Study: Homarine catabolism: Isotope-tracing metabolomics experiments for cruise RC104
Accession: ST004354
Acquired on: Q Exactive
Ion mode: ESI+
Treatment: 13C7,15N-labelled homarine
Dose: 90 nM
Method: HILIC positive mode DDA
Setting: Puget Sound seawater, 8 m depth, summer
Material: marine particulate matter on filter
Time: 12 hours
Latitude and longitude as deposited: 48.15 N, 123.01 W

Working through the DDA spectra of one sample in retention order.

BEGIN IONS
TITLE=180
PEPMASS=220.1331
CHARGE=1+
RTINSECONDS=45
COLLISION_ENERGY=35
161.096 999 C11H13O+ loss of C2H5NO
164.107 49 C10H14NO+ loss of C3H4O
175.111 38
203.106 81 C13H15O2+ loss of NH3
220.133 41 precursor
END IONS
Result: Ion formula C13H18NO2+; adduct and structure open.

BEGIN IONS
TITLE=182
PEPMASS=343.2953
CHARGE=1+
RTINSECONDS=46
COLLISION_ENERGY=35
215.063 137
240.232 999 C15H30NO+
END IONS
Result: Ion formula C19H39N2O3+; adduct and structure open. Likely class: Carboxylic acids and derivatives.

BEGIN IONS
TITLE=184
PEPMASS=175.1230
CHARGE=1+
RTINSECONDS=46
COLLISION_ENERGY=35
61.971 15
102.858 17
112.069 18
146.084 30 C9H10N2+•
160.099 36 C10H12N2+•
175.123 999 precursor
END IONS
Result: Ion formula C11H15N2+; adduct and structure open.
Ranked candidates: 1-ethyl-2,6-dimethylpyrrolo[1,2-a]pyrazin-2-ium, CCc1c2ccc(C)n2cc[n+]1C as [M]+ 0.14; 3-ethyl-1-methylindol-2-amine, CCc1c(N)n(C)c2ccccc12 as [M+H]+ 0.05; something else 0.81

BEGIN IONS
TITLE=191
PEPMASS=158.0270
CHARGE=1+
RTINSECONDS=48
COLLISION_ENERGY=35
53.039 97 C4H5+
72.081 52
77.039 50 C6H5+ phenyl
95.050 999 C6H7O+ loss of HNOS
105.045 370
141.000 622 C6H5O2S+ loss of NH3
END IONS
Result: Benzenesulfonamide, C6H7NO2S, [M+H]+, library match (level 2). SMILES N=S(=O)(O)c1ccccc1

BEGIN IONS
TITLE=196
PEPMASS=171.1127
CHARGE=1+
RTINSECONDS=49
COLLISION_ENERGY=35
72.045 48 C3H6NO+ loss of C5H9NO
89.071 68 C3H9N2O+ loss of C5H6O
125.107 600 C7H13N2+ loss of CH2O2
171.113 999 precursor
END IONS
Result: Ion C8H15N2O2+, likely [M+H]+ of C8H14N2O2; structure open. Likely class: Carboxylic acids and derivatives.

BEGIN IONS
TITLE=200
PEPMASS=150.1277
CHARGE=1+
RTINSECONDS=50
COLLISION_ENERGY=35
121.089 8 C8H11N+•
135.104 21 C9H13N+•
150.128 999 precursor
END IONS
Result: Ion formula C10H16N+; adduct and structure open.

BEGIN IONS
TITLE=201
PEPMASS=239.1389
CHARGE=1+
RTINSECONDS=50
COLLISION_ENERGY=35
56.050 174 C3H6N+
110.060 32 C6H8NO+
148.112 113 C10H14N+ loss of C2H5NO3
149.096 30
164.107 93 C10H14NO+ loss of C2H5NO2
165.139 133 C10H17N2+ loss of C2H2O3
166.122 65 C10H16NO+ loss of C2H3NO2
176.107 129 C11H14NO+ loss of CH5NO2
193.134 803 C11H17N2O+ loss of CH2O2
194.118 50 C11H16NO2+ loss of CH3NO
212.128 163 C11H18NO3+ loss of HCN
218.973 31
221.128 230 C12H17N2O2+ loss of H2O
239.139 999 precursor
END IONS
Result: Ion formula C12H19N2O3+; adduct and structure open. Likely class: Carboxylic acids and derivatives.

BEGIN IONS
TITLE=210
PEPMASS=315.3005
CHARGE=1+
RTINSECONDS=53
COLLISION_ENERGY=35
57.071 127 C4H9+
61.002 86
64.985 92
69.071 105 C5H9+
83.086 178 C6H11+
154.122 121 C9H16NO+
210.186 103
212.201 91 C13H26NO+
226.792 123
280.263 449 C18H34NO+ loss of H2O + NH3
282.104 89
297.290 527 C18H37N2O+ loss of H2O
315.300 999 precursor
END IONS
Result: Ion formula C18H39N2O2+; adduct and structure open.

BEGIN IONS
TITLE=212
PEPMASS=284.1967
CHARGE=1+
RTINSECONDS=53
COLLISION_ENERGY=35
51.000 87
57.071 101 C4H9+
83.086 105 C6H11+
128.053 91
143.180 95 C10H23+
182.156 103
193.134 281 C11H17N2O+ loss of C3H9NO2
202.947 87
218.918 249
233.175 81
239.139 999 C12H19N2O3+ loss of C2H7N
263.959 94
267.171 137 C14H23N2O3+ loss of NH3
END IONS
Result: Ion formula C14H26N3O3+; adduct and structure open.

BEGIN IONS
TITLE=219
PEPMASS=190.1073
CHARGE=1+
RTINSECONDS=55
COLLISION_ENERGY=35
70.066 35
98.061 362 C5H8NO+ loss of C3H8O3
116.071 999 C5H10NO2+ loss of C3H6O2
149.023 51
190.107 391 precursor
END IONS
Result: Ion formula C8H16NO4+; adduct and structure open. Likely class: Carboxylic acids and derivatives.

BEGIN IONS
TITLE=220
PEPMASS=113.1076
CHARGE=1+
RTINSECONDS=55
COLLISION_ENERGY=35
56.050 41 C3H6N+ loss of C3H7N
58.066 152 C3H8N+ loss of C3H5N
70.066 999 C4H8N+ loss of C2H5N
72.081 85 C4H10N+ loss of C2H3N
79.055 32
94.066 34
96.081 663 C6H10N+ loss of NH3
113.108 663 precursor
END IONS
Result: Ion C6H13N2+, likely [M+H]+ of C6H12N2; structure open.

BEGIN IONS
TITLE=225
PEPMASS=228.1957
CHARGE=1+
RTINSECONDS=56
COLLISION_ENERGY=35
55.055 162 C4H7+
57.071 97 C4H9+
67.055 301 C5H7+
69.071 206 C5H9+
71.050 151 C4H7O+
79.055 70 C6H7+
81.070 506 C6H9+
83.086 476 C6H11+
85.065 60 C5H9O+
93.071 95 C7H9+
95.050 173 C6H7O+
95.086 999 C7H11+
97.065 66 C6H9O+
97.102 219 C7H13+
100.851 59
105.070 64 C8H9+
107.086 85 C8H11+
109.101 558 C8H13+
111.081 104 C7H11O+
119.085 93 C9H11+
121.101 63 C9H13+
123.117 103 C9H15+
128.954 158
133.101 152 C10H13+ loss of C3H13NO2
137.096 68
141.000 560
147.117 75 C11H15+ loss of C2H11NO2
151.112 59 C10H15O+ loss of C3H11NO
170.027 371
172.043 86
175.148 502 C13H19+ loss of 2 H2O + NH3
193.158 320 C13H21O+ loss of H2O + NH3
203.816 63
210.113 136
211.169 107 C13H23O2+ loss of NH3
228.196 261 precursor
END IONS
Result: Ion formula C13H26NO2+; adduct and structure open.

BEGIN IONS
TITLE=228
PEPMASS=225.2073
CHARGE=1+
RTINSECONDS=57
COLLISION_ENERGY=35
51.989 39
70.066 243 C4H8N+
95.086 74 C7H11+
96.081 999 C6H10N+
98.097 54 C6H12N+
113.108 164 C6H13N2+
123.081 38
139.123 165 C8H15N2+ loss of C4H10N2
145.023 40
165.139 67 C10H17N2+ loss of C2H8N2
179.117 43
180.175 60
182.166 102 C10H20N3+ loss of C2H5N
208.169 126
208.180 838 C12H22N3+ loss of NH3
225.207 802 precursor
END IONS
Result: Ion C12H25N4+, likely [M+H]+ of C12H24N4; structure open.
Ranked candidates for C12H24N4 [M+H]+: CC1CC2NC(C)NC3NC(C)CC(N1)C23 0.14; 5,12-dimethyl-1,4,8,11-tetrazacyclotetradeca-4,11-diene, CC1=NCCNCCC(C)=NCCNCC1 0.10; CC1CC2NC(C)CC3NC(C)CC(N1)N32 0.04; something else 0.72

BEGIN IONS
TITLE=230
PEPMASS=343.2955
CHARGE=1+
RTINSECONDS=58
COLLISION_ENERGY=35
57.071 36
71.086 31
154.123 34
183.174 35
240.232 999 C15H30NO+
END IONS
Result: Ion formula C19H39N2O3+; adduct and structure open. Likely class: Carboxylic acids and derivatives.

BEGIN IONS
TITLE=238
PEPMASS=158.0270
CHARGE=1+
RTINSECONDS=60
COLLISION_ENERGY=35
53.039 106 C4H5+
72.081 55
77.039 50 C6H5+ phenyl
95.050 999 C6H7O+ loss of HNOS
105.045 352
141.000 577 C6H5O2S+ loss of NH3
END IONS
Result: C6H7NO2S, seen as [M+H]+. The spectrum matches Benzenesulfonamide, N=S(=O)(O)c1ccccc1 (MSI level 2).

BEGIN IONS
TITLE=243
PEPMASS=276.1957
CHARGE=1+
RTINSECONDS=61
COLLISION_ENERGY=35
57.071 145 C4H9+
161.096 150 C11H13O+
163.112 34
177.127 106 C12H17O+ loss of C5H9NO
178.122 39
203.107 45 C13H15O2+ loss of C4H11N
217.159 69 C15H21O+ loss of C2H5NO
220.133 71 C13H18NO2+ loss of C4H8
233.190 139 C16H25O+ loss of HNCO
234.185 999 C15H24NO+ loss of C2H2O
259.169 51 C17H23O2+ loss of NH3
276.196 366 precursor
END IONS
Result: Ion formula C17H26NO2+; adduct and structure open.
Ranked candidates for C17H25NO2 [M+H]+: CC(C)(C)c1cc(C2CC(=O)N2)cc(C(C)(C)C)c1O (in silico) 0.10; 3-(3,5-ditert-butyl-2-hydroxyphenyl)prop-2-enamide, CC(C)(C)c1cc(C=CC(N)=O)c(O)c(C(C)(C)C)c1 0.03; something else 0.87

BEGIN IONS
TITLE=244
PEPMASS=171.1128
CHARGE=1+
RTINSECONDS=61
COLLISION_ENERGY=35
72.045 46 C3H6NO+ loss of C5H9NO
83.086 20
89.071 63 C3H9N2O+ loss of C5H6O
125.107 617 C7H13N2+ loss of CH2O2
171.113 999 precursor
END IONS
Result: Ion C8H15N2O2+, likely [M+H]+ of C8H14N2O2; structure open. Likely class: Carboxylic acids and derivatives.

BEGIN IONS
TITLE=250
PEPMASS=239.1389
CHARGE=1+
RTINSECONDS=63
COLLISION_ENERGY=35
56.050 160 C3H6N+
110.060 47 C6H8NO+
124.112 28
128.071 28
148.112 88 C10H14N+ loss of C2H5NO3
149.096 36 C10H13O+ loss of C2H6N2O2
164.107 66 C10H14NO+ loss of C2H5NO2
165.139 152 C10H17N2+ loss of C2H2O3
166.123 93 C10H16NO+ loss of C2H3NO2
176.107 145 C11H14NO+ loss of CH5NO2
193.134 835 C11H17N2O+ loss of CH2O2
194.118 51 C11H16NO2+ loss of CH3NO
212.128 164 C11H18NO3+ loss of HCN
221.128 230 C12H17N2O2+ loss of H2O
239.139 999 precursor
END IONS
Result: Ion formula C12H19N2O3+; adduct and structure open. Likely class: Carboxylic acids and derivatives.
